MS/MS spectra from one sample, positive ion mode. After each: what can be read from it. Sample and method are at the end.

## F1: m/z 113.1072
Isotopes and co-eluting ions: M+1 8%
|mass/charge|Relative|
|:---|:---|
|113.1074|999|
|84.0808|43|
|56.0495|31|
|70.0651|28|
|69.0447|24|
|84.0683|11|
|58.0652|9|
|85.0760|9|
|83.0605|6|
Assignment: 1,4-Diazabicyclo[2.2.2]octane, C6H12N2, [M+H]+, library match (level 2). SMILES C1CN2CCN1CC2. Belongs to Organoheterocyclic compounds / Diazinanes. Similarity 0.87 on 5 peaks. RT 12.2 min. CE 35.
Peaks: 56.0495 C3H6N+ (loss of C3H7N); 58.0652 C3H8N+ (loss of C3H5N); 70.0651 C4H8N+ (loss of C2H5N); 84.0808 C5H10N+ (loss of CH3N); 113.1074 C6H13N2+ precursor

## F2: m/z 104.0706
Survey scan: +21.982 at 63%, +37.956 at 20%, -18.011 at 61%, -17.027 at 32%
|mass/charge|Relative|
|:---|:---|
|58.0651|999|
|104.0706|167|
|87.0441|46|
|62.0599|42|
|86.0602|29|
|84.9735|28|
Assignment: Ion C4H10NO2+, likely [M+H]+ of C4H9NO2; structure open. Class: Carboxylic acids and derivatives. Estimated probability 0.77. RT 12.2 min. CE 35.
Ranked candidates for C4H9NO2 [M+H]+: N-Ethylglycine, CCNCC(=O)O (26%); Dimethylglycine, CN(C)CC(=O)O (5%); not listed (69%)
Peaks: 58.0651 C3H8N+ (loss of CH2O2); 62.0599 C2H8NO+ (loss of C2H2O); 87.0441 C4H7O2+ (loss of NH3); 104.0706 C4H10NO2+ precursor

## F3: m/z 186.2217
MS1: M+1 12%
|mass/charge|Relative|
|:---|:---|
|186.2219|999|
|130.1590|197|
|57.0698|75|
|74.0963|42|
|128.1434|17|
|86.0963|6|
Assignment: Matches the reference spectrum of Tributylamine. Formula C12H27N, ion [M+H]+, structure CCCCN(CCCC)CCCC. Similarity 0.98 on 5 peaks. RT 12.1 min. CE 35.
Peaks: 57.0698 C4H9+; 74.0963 C4H12N+; 86.0963 C5H12N+; 128.1434 C8H18N+ (loss of C4H10); 130.1590 C8H20N+ (loss of C4H8); 186.2219 C12H28N+ precursor

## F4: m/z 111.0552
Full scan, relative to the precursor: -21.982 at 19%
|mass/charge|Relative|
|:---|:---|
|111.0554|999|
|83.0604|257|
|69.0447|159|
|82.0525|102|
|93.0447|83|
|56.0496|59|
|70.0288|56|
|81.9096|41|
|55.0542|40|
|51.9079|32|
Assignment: Ion C5H7N2O+, likely [M+H]+ of C5H6N2O; structure open. Estimated probability 0.94. RT 12.2 min. CE 35.
Ranked candidates for C5H6N2O [M+H]+: 1-(1H-imidazol-5-yl)ethanone, CC(=O)c1cnc[nH]1 (6%); 4-methylpyrimidin-2-ol, Cc1ccnc(=O)[nH]1 (4%); 4-amino-1H-pyridin-2-one, Nc1cc[nH]c(=O)c1 (3%); 1,2-diazabicyclo[3.2.0]hept-3-en-6-one, O=C1CN2NC=CC12 (3%); not listed (84%)
Peaks: 55.0542 C4H7+ (loss of CN2O); 56.0496 C3H6N+ (loss of C2HNO); 69.0447 C3H5N2+ (loss of C2H2O); 70.0288 C3H4NO+ (loss of C2H3N); 83.0604 C4H7N2+ (loss of CO); 93.0447 C5H5N2+ (loss of H2O); 111.0554 C5H7N2O+ precursor

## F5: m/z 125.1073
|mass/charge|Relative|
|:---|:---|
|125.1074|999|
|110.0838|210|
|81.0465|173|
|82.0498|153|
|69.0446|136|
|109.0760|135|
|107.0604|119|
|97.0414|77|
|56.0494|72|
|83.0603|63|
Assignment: Composition C7H13N2+; not identified further. Estimated probability 1.00. RT 12.2 min. CE 35.
Peaks: 56.0494 C3H6N+ (loss of C4H7N); 69.0446 C3H5N2+ (loss of C4H8); 83.0603 C4H7N2+ (loss of C3H6); 109.0760 C6H9N2+ (loss of CH4); 125.1074 C7H13N2+ precursor

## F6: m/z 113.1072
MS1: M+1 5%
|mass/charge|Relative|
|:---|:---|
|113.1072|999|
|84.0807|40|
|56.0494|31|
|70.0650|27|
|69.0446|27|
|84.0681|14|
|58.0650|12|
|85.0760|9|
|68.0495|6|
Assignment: [M+H]+ of 1,4-Diazabicyclo[2.2.2]octane (C6H12N2); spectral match. C1CN2CCN1CC2. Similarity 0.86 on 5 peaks. RT 12.2 min. CE 35.
Peaks: 56.0494 C3H6N+ (loss of C3H7N); 58.0650 C3H8N+ (loss of C3H5N); 70.0650 C4H8N+ (loss of C2H5N); 84.0807 C5H10N+ (loss of CH3N); 113.1072 C6H13N2+ precursor

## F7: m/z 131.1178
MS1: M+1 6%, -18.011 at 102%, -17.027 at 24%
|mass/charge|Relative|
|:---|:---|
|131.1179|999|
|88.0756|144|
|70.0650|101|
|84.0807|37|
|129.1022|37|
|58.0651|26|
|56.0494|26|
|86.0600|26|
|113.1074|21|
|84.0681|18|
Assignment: [M+H]+ of C6H14N2O. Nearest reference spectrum 1-Piperazineethanol, OCCN1CCNCC1; the fit is partial, so an isomer is as likely. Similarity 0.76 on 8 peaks. RT 12.1 min. CE 35.
Peaks: 56.0494 C3H6N+ (loss of C3H9NO); 58.0651 C3H8N+ (loss of C3H7NO); 70.0650 C4H8N+ (loss of C2H7NO); 84.0807 C5H10N+ (loss of CH5NO); 88.0756 C4H10NO+ (loss of C2H5N); 113.1074 C6H13N2+ (loss of H2O); 131.1179 C6H15N2O+ precursor

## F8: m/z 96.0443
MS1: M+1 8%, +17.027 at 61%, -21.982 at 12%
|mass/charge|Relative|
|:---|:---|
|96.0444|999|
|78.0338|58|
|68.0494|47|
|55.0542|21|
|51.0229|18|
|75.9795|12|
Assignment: Composition C5H6NO+; not identified further. Possibly formed in the source. Estimated probability 1.00. RT 12.2 min. CE 35.
Peaks: 51.0229 C4H3+ (loss of CH3NO); 68.0494 C4H6N+ (loss of CO); 78.0338 C5H4N+ (loss of H2O); 96.0444 C5H6NO+ precursor

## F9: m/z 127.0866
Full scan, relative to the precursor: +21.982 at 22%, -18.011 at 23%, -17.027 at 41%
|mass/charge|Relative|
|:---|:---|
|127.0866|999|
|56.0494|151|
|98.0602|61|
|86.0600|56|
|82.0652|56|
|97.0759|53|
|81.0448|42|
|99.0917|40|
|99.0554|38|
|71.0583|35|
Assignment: Composition C6H11N2O+; not identified further. Estimated probability 1.00. RT 12.3 min. CE 35.
Peaks: 56.0494 C3H6N+ (loss of C3H5NO); 81.0448 C4H5N2+ (loss of C2H6O); 82.0652 C5H8N+ (loss of CH3NO); 86.0600 C4H8NO+ (loss of C2H3N); 97.0759 C5H9N2+ (loss of CH2O); 98.0602 C5H8NO+ (loss of CH3N); 99.0554 C4H7N2O+ (loss of C2H4); 99.0917 C5H11N2+ (loss of CO); 127.0866 C6H11N2O+ precursor

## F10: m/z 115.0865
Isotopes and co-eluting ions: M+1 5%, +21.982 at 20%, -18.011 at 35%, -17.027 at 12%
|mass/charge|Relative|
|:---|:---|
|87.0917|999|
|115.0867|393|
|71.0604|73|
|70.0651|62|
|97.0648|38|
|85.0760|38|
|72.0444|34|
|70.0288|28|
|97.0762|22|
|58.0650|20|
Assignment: Composition C5H11N2O+; not identified further. Estimated probability 1.00. RT 12.2 min. CE 35.
Peaks: 70.0651 C4H8N+ (loss of CH3NO); 71.0604 C3H7N2+ (loss of C2H4O); 87.0917 C4H11N2+ (loss of CO); 115.0867 C5H11N2O+ precursor

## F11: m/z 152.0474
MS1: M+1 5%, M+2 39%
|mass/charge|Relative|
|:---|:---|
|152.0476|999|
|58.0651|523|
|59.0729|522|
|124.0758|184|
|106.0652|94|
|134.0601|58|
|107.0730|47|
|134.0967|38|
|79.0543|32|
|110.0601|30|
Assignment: Composition C6H11KNO+; not identified further. Another ion of the same compound would help confirm this. Estimated probability 0.98. RT 12.1 min. CE 35.
Peaks: 58.0651 C3H8N+ (loss of C3H3KO); 79.0543 C6H7+ (loss of H4KNO); 152.0476 C6H11KNO+ precursor

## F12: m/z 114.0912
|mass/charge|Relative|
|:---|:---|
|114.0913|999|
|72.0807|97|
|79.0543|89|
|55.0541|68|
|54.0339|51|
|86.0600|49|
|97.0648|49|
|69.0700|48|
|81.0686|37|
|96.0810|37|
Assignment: Composition C6H12NO+; not identified further. Estimated probability 1.00. RT 12.2 min. CE 35.
Peaks: 54.0339 C3H4N+ (loss of C3H8O); 55.0541 C4H7+ (loss of C2H5NO); 69.0700 C5H9+ (loss of CH3NO); 72.0807 C4H10N+ (loss of C2H2O); 79.0543 C6H7+ (loss of H2O + NH3); 86.0600 C4H8NO+ (loss of C2H4); 96.0810 C6H10N+ (loss of H2O); 97.0648 C6H9O+ (loss of NH3); 114.0913 C6H12NO+ precursor

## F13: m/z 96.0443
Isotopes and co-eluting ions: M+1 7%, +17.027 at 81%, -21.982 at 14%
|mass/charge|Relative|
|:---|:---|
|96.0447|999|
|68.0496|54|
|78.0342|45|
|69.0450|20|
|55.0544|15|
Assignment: Composition C5H6NO+; not identified further. Possibly formed in the source. Estimated probability 1.00. RT 12.3 min. CE 35.
Peaks: 68.0496 C4H6N+ (loss of CO); 78.0342 C5H4N+ (loss of H2O); 96.0447 C5H6NO+ precursor

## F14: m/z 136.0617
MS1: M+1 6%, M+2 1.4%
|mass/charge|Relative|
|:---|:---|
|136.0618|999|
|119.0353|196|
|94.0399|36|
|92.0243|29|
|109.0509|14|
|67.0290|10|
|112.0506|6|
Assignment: Neutral formula C5H5N5 ([M+H]+); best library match Adenine, SMILES Nc1ncnc2[nH]cnc12. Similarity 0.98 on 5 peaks. RT 12.3 min. CE 35.
Peaks: 67.0290 C3H3N2+ (loss of C2H3N3); 92.0243 C4H2N3+ (loss of CH4N2); 94.0399 C4H4N3+ (loss of CH2N2); 109.0509 C4H5N4+ (loss of HCN); 119.0353 C5H3N4+ (loss of NH3); 136.0618 C5H6N5+ precursor

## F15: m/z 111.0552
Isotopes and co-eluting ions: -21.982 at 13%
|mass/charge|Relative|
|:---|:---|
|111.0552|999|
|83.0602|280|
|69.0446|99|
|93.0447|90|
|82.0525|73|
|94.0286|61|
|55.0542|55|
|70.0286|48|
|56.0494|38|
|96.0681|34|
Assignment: Ion C5H7N2O+, likely [M+H]+ of C5H6N2O; structure open. Estimated probability 0.96. RT 12.3 min. CE 35.
Ranked candidates for C5H6N2O [M+H]+: 1-(1H-imidazol-5-yl)ethanone, CC(=O)c1cnc[nH]1 (6%); 4-methylpyrimidin-2-ol, Cc1ccnc(=O)[nH]1 (4%); 4-amino-1H-pyridin-2-one, Nc1cc[nH]c(=O)c1 (3%); 1,2-diazabicyclo[3.2.0]hept-3-en-6-one, O=C1CN2NC=CC12 (3%); not listed (84%)
Peaks: 55.0542 C4H7+ (loss of CN2O); 56.0494 C3H6N+ (loss of C2HNO); 69.0446 C3H5N2+ (loss of C2H2O); 70.0286 C3H4NO+ (loss of C2H3N); 83.0602 C4H7N2+ (loss of CO); 93.0447 C5H5N2+ (loss of H2O); 94.0286 C5H4NO+ (loss of NH3); 111.0552 C5H7N2O+ precursor

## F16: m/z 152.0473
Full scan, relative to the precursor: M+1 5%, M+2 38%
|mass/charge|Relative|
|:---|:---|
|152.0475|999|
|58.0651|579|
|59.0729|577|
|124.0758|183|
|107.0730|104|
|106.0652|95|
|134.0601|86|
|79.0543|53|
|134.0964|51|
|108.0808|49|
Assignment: Composition C6H11KNO+; not identified further. Another ion of the same compound would help confirm this. Estimated probability 0.98. RT 12.2 min. CE 35.
Peaks: 58.0651 C3H8N+ (loss of C3H3KO); 79.0543 C6H7+ (loss of H4KNO); 152.0475 C6H11KNO+ precursor

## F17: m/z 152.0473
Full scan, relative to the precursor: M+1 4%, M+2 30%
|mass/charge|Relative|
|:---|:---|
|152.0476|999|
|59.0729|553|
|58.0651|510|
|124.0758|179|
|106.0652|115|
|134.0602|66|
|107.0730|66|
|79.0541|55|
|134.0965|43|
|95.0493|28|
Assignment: Composition C6H11KNO+; not identified further. Another ion of the same compound would help confirm this. Estimated probability 0.98. RT 12.3 min. CE 35.
Peaks: 58.0651 C3H8N+ (loss of C3H3KO); 79.0541 C6H7+ (loss of H4KNO); 95.0493 C6H7O+ (loss of H4KN); 152.0476 C6H11KNO+ precursor

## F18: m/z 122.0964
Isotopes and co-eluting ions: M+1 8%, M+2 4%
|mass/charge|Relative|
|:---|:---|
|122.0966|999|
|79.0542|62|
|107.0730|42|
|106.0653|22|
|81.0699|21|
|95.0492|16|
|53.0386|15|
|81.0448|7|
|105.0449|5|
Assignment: Composition C8H12N+; not identified further. Class: Pyridines and derivatives. Estimated probability 1.00. RT 12.2 min. CE 35.
Peaks: 53.0386 C4H5+ (loss of C4H7N); 79.0542 C6H7+ (loss of C2H5N); 81.0699 C6H9+ (loss of C2H3N); 106.0653 C7H8N+ (loss of CH4); 107.0730 C7H9N+•; 122.0966 C8H12N+ precursor

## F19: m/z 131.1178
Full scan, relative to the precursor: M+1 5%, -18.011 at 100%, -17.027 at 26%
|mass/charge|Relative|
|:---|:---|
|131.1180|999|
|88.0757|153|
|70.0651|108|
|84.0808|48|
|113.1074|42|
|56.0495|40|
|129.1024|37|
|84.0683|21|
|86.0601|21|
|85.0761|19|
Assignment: Formula C6H14N2O, ion [M+H]+. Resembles 1-Piperazineethanol (C1CNCCN1CCO) but not peak for peak; possibly an isomer. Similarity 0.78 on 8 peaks. RT 12.2 min. CE 35.
Peaks: 56.0495 C3H6N+ (loss of C3H9NO); 70.0651 C4H8N+ (loss of C2H7NO); 84.0808 C5H10N+ (loss of CH5NO); 88.0757 C4H10NO+ (loss of C2H5N); 113.1074 C6H13N2+ (loss of H2O); 131.1180 C6H15N2O+ precursor

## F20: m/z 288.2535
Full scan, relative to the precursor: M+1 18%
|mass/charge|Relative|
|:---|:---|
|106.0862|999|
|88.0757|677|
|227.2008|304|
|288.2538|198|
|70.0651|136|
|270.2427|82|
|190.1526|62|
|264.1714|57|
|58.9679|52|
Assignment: [M+H]+, C16H33NO3, CCCCCCCCCCCC(=O)N(CCO)CCO, Lauryl diethanolamide [level 2] Chain, branch and double-bond positions are not determined. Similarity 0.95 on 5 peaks. RT 12.1 min. CE 35.
Peaks: 70.0651 C4H8N+; 88.0757 C4H10NO+; 106.0862 C4H12NO2+; 227.2008 C14H27O2+ (loss of C2H7NO); 270.2427 C16H32NO2+ (loss of H2O); 288.2538 C16H34NO3+ precursor

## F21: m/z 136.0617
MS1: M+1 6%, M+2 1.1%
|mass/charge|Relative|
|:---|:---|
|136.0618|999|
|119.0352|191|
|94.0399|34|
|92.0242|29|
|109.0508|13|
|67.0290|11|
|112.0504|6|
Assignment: [M+H]+ of Adenine (C5H5N5); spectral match. Nc1ncnc2[nH]cnc12. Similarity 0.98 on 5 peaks. RT 12.1 min. CE 35.
Peaks: 67.0290 C3H3N2+ (loss of C2H3N3); 92.0242 C4H2N3+ (loss of CH4N2); 94.0399 C4H4N3+ (loss of CH2N2); 109.0508 C4H5N4+ (loss of HCN); 119.0352 C5H3N4+ (loss of NH3); 136.0618 C5H6N5+ precursor

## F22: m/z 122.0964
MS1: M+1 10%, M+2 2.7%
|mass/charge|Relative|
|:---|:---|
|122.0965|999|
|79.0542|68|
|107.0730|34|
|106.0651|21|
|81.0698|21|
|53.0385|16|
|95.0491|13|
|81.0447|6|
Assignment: Composition C8H12N+; not identified further. Estimated probability 1.00. RT 12.3 min. CE 35.
Peaks: 53.0385 C4H5+ (loss of C4H7N); 79.0542 C6H7+ (loss of C2H5N); 81.0698 C6H9+ (loss of C2H3N); 106.0651 C7H8N+ (loss of CH4); 107.0730 C7H9N+•; 122.0965 C8H12N+ precursor

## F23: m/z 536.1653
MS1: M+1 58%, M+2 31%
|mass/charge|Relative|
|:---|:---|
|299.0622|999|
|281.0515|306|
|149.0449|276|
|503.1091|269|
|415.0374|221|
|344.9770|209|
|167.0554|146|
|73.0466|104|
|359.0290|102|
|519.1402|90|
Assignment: Unassigned. RT 12.3 min. CE 35.

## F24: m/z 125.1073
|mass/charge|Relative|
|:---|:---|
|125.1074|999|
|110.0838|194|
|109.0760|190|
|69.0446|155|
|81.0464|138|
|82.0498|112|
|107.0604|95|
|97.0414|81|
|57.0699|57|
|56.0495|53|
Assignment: Composition C7H13N2+; not identified further. Estimated probability 1.00. RT 12.3 min. CE 35.
Peaks: 56.0495 C3H6N+ (loss of C4H7N); 57.0699 C4H9+ (loss of C3H4N2); 69.0446 C3H5N2+ (loss of C4H8); 109.0760 C6H9N2+ (loss of CH4); 125.1074 C7H13N2+ precursor

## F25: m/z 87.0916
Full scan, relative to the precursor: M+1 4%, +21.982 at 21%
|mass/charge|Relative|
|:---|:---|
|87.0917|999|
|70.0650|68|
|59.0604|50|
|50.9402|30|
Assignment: Ion C4H11N2+, likely [M+H]+ of C4H10N2; structure open. Estimated probability 0.98. RT 12.1 min. CE 35.
Ranked candidates for C4H10N2 [M+H]+: Piperazine, C1CNCCN1 (21%); not listed (79%)
Peaks: 59.0604 C2H7N2+ (loss of C2H4); 70.0650 C4H8N+ (loss of NH3); 87.0917 C4H11N2+ precursor

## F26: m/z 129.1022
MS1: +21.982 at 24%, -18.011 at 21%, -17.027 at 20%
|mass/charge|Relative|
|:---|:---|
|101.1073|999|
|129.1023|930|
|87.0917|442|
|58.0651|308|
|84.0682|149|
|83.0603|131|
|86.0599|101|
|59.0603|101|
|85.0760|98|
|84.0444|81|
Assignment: Ion C6H13N2O+, likely [M+H]+ of C6H12N2O; structure open. Estimated probability 0.97. RT 12.1 min. CE 35.
Ranked candidates for C6H12N2O [M+H]+: 4-methylpiperazine-1-carbaldehyde, CN1CCN(C=O)CC1 (35%); 1-Acetylpiperazine, CC(=O)N1CCNCC1 (4%); not listed (61%)
Peaks: 58.0651 C3H8N+ (loss of C3H5NO); 59.0603 C2H7N2+ (loss of C4H6O); 83.0603 C4H7N2+ (loss of C2H6O); 84.0444 C4H6NO+ (loss of C2H7N); 85.0760 C4H9N2+ (loss of C2H4O); 86.0599 C4H8NO+ (loss of C2H5N); 87.0917 C4H11N2+ (loss of C2H2O); 101.1073 C5H13N2+ (loss of CO); 129.1023 C6H13N2O+ precursor

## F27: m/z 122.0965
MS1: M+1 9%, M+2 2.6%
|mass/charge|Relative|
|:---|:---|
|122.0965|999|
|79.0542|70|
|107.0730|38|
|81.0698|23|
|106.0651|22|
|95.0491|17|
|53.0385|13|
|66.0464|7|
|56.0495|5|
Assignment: Composition C8H12N+; not identified further. Class: Pyridines and derivatives. Estimated probability 1.00. RT 12.1 min. CE 35.
Peaks: 53.0385 C4H5+ (loss of C4H7N); 56.0495 C3H6N+ (loss of C5H6); 79.0542 C6H7+ (loss of C2H5N); 81.0698 C6H9+ (loss of C2H3N); 106.0651 C7H8N+ (loss of CH4); 107.0730 C7H9N+•; 122.0965 C8H12N+ precursor

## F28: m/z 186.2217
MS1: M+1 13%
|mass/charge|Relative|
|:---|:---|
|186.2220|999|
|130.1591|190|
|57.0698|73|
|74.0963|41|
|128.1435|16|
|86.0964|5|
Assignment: Putatively Tributylamine (C12H27N, [M+H]+): CCCCN(CCCC)CCCC. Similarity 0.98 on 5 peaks. RT 12.2 min. CE 35.
Peaks: 57.0698 C4H9+; 74.0963 C4H12N+; 86.0964 C5H12N+; 128.1435 C8H18N+ (loss of C4H10); 130.1591 C8H20N+ (loss of C4H8); 186.2220 C12H28N+ precursor

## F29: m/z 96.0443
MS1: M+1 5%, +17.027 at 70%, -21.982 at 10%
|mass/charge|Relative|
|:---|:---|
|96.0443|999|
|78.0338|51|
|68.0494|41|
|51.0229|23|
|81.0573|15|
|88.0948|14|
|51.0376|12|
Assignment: Composition C5H6NO+; not identified further. Possibly formed in the source. Estimated probability 1.00. RT 12.1 min. CE 35.
Peaks: 51.0229 C4H3+ (loss of CH3NO); 68.0494 C4H6N+ (loss of CO); 78.0338 C5H4N+ (loss of H2O); 96.0443 C5H6NO+ precursor

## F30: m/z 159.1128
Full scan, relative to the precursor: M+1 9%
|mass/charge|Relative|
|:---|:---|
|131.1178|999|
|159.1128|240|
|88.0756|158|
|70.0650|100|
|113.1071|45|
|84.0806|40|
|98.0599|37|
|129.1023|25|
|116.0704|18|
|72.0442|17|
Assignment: Composition C7H15N2O2+; not identified further. Class: Diazinanes. Estimated probability 1.00. RT 12.2 min. CE 35.
Peaks: 70.0650 C4H8N+ (loss of C3H7NO2); 84.0806 C5H10N+ (loss of C2H5NO2); 88.0756 C4H10NO+ (loss of C3H5NO); 113.1071 C6H13N2+ (loss of CH2O2); 131.1178 C6H15N2O+ (loss of CO); 159.1128 C7H15N2O2+ precursor

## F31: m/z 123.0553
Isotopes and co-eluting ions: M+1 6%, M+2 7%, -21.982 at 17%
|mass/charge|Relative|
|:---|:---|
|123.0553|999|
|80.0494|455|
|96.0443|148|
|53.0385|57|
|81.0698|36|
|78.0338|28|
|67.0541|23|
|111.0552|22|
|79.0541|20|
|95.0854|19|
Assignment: Level 2: Nicotinamide | C6H6N2O | [M+H]+ | NC(=O)c1cccnc1 The isomer Isonicotinamide (NC(=O)c1ccncc1) fits about as well. Belongs to Pyridines and derivatives. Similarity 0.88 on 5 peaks. RT 12.1 min. CE 35.
Peaks: 53.0385 C4H5+ (loss of C2H2N2O); 78.0338 C5H4N+ (loss of CH3NO); 80.0494 C5H6N+ (loss of HNCO); 96.0443 C5H6NO+ (loss of HCN); 123.0553 C6H7N2O+ precursor

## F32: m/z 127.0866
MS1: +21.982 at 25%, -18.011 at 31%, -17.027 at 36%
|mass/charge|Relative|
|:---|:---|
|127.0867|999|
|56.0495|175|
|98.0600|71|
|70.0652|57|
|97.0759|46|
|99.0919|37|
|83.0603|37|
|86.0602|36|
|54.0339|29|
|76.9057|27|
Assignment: Composition C6H11N2O+; not identified further. Estimated probability 1.00. RT 12.1 min. CE 35.
Peaks: 54.0339 C3H4N+ (loss of C3H7NO); 56.0495 C3H6N+ (loss of C3H5NO); 70.0652 C4H8N+ (loss of C2H3NO); 83.0603 C4H7N2+ (loss of C2H4O); 86.0602 C4H8NO+ (loss of C2H3N); 97.0759 C5H9N2+ (loss of CH2O); 98.0600 C5H8NO+ (loss of CH3N); 99.0919 C5H11N2+ (loss of CO); 127.0867 C6H11N2O+ precursor

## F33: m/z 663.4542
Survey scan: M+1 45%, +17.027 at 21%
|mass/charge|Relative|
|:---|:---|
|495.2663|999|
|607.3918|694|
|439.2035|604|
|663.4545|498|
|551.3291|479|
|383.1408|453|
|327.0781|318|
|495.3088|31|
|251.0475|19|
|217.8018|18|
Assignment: Level 3: C42H63O4P | [M+H]+ | Tris(2,4-di-tert-butylphenyl)phosphate or isomer | CC(C)(C)c1ccc(OP(=O)(Oc2ccc(C(C)(C)C)cc2C(C)(C)C)Oc2ccc(C(C)(C)C)cc2C(C)(C)C)c(C(C)(C)C)c1. Compound class: Organic acids and derivatives / Organic phosphoric acids and derivatives. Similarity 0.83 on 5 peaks. RT 12.1 min. CE 35.
Peaks: 383.1408 C22H24O4P+; 439.2035 C26H32O4P+; 495.2663 C30H40O4P+; 551.3291 C34H48O4P+; 607.3918 C38H56O4P+ (loss of C4H8); 663.4545 C42H64O4P+ precursor

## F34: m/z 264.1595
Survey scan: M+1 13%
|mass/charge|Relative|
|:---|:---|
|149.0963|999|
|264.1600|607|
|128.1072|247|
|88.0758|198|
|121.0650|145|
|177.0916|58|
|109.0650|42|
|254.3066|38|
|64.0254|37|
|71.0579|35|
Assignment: Composition C15H22NO3+; not identified further. Class: Organooxygen compounds. Estimated probability 1.00. RT 12.2 min. CE 35.
Peaks: 88.0758 C4H10NO+; 109.0650 C7H9O+; 121.0650 C8H9O+; 128.1072 C7H14NO+; 149.0963 C10H13O+; 177.0916 C11H13O2+ (loss of C4H9NO); 264.1600 C15H22NO3+ precursor

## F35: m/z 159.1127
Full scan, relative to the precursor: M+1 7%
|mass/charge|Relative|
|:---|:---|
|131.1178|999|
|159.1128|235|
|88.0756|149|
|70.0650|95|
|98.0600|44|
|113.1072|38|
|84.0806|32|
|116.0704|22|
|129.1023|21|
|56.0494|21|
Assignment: Composition C7H15N2O2+; not identified further. Estimated probability 1.00. RT 12.1 min. CE 35.
Peaks: 70.0650 C4H8N+ (loss of C3H7NO2); 88.0756 C4H10NO+ (loss of C3H5NO); 98.0600 C5H8NO+ (loss of C2H7NO); 131.1178 C6H15N2O+ (loss of CO); 159.1128 C7H15N2O2+ precursor

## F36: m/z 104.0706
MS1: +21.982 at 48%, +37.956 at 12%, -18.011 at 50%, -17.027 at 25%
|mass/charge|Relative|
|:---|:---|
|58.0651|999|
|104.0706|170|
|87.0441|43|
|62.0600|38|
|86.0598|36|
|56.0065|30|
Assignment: Ion C4H10NO2+, likely [M+H]+ of C4H9NO2; structure open. Class: Carboxylic acids and derivatives. Estimated probability 0.77. RT 12.3 min. CE 35.
Ranked candidates for C4H9NO2 [M+H]+: N-Ethylglycine, CCNCC(=O)O (26%); Dimethylglycine, CN(C)CC(=O)O (7%); 3-amino-1-hydroxybutan-2-one, CC(N)C(=O)CO (4%); not listed (63%)
Peaks: 58.0651 C3H8N+ (loss of CH2O2); 87.0441 C4H7O2+ (loss of NH3); 104.0706 C4H10NO2+ precursor

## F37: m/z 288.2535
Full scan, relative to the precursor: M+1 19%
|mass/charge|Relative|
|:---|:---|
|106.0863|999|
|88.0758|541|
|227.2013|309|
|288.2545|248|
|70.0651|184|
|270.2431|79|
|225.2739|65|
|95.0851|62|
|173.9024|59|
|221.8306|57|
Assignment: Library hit: Lauryl diethanolamide; C16H33NO3; [M+H]+; CCCCCCCCCCCC(=O)N(CCO)CCO. The spectrum does not place double bonds or branches. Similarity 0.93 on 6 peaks. RT 12.2 min. CE 35.
Peaks: 70.0651 C4H8N+; 88.0758 C4H10NO+; 95.0851 C7H11+; 106.0863 C4H12NO2+; 227.2013 C14H27O2+ (loss of C2H7NO); 270.2431 C16H32NO2+ (loss of H2O); 288.2545 C16H34NO3+ precursor

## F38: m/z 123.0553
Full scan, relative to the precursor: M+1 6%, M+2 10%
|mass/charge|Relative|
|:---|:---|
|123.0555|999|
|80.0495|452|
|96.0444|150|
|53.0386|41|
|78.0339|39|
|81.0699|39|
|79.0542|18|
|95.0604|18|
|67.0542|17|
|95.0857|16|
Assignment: Putatively Nicotinamide (C6H6N2O, [M+H]+): NC(=O)c1cccnc1 Alternative with the same formula: Isonicotinamide (NC(=O)c1ccncc1). Class: Organoheterocyclic compounds / Pyridines and derivatives. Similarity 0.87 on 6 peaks. RT 12.2 min. CE 35.
Peaks: 53.0386 C4H5+ (loss of C2H2N2O); 78.0339 C5H4N+ (loss of CH3NO); 80.0495 C5H6N+ (loss of HNCO); 96.0444 C5H6NO+ (loss of HCN); 123.0555 C6H7N2O+ precursor

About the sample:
Sample origin: Homo sapiens
Instrument: Thermo Orbitrap Fusion Lumos Tribrid
This injection: method: HILIC positive mode; material: pre-infusion CD19 CAR-T cells; clinical group: leukemia; sample source: CAR-T cells; outcome: Long term responders
Project: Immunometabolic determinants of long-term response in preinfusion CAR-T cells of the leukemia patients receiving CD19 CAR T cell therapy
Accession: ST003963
